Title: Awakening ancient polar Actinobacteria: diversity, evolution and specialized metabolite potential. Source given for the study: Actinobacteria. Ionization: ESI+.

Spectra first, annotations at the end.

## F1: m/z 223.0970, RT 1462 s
[58.936, 40; 71.017, 51; 71.051, 44; 89.947, 56; 97.922, 47; 101.862, 58; 108.131, 48; 129.079, 48; 143.872, 67; 149.024, 999 (C8H5O3+ (loss of C4H10O)); 154.893, 47; 165.976, 51; 167.034, 80 (C8H7O4+ (loss of C4H8)); 181.012, 52]
## F2: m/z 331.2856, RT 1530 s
[85.065, 188 (C5H9O+); 239.238, 39; 267.233, 999 (C17H31O2+ (loss of C2H8O2)); 284.067, 29; 285.243, 198 (C17H33O3+ (loss of C2H6O))]
## F3: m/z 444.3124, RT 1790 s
[158.061, 120 (C10H8NO+); 159.045, 235 (C10H7O2+); 170.061, 68 (C11H8NO+); 186.056, 335 (C11H8NO2+); 187.040, 86 (C11H7O3+); 188.071, 554 (C11H10NO2+); 198.056, 23; 204.066, 350 (C11H10NO3+); 216.066, 121 (C12H10NO3+); 218.082, 103 (C12H12NO3+); 240.270, 999 (C16H34N+); 241.273, 37; 284.067, 25; 314.177, 23; 328.193, 26; 342.207, 39; 356.223, 30; 370.239, 33; 398.307, 41 (C26H40NO2+ (loss of CH2O2)); 408.291, 84 (C27H38NO2+ (loss of 2 H2O))]
## F4: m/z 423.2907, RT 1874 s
[148.067, 73; 159.082, 81; 171.080, 74 (C12H11O+); 187.076, 999 (C12H11O2+); 197.097, 69 (C14H13O+); 211.113, 124 (C15H15O+); 223.113, 90 (C16H15O+); 225.129, 154 (C16H17O+); 227.108, 321 (C15H15O2+); 231.211, 99 (C17H27+); 235.112, 150 (C17H15O+); 241.124, 97 (C16H17O2+); 249.983, 74; 257.276, 76; 284.067, 250; 288.228, 70; 323.200, 97 (C22H27O2+); 346.147, 69; 368.366, 81; 387.270, 316 (C28H35O+ (loss of 2 H2O)); 389.809, 211; 418.675, 79]

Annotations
F1 (223.0970): Likely formula C12H14O4 ([M+H]+, ion C12H15O4+). Likely class: Benzene and substituted derivatives.
Structure candidates for C12H14O4 [M+H]+, most likely first: Diethyl phthalate, CCOC(=O)c1ccccc1C(=O)OCC, p=17% | Monobutyl phthalate, CCCCOC(=O)c1ccccc1C(=O)O, p=4% | none of these, p=79%
F2 (331.2856): Composition C19H39O4+; not identified further.
F3 (444.3124): Composition C27H42NO4+; not identified further.
F4 (423.2907): Composition C28H39O3+; not identified further.
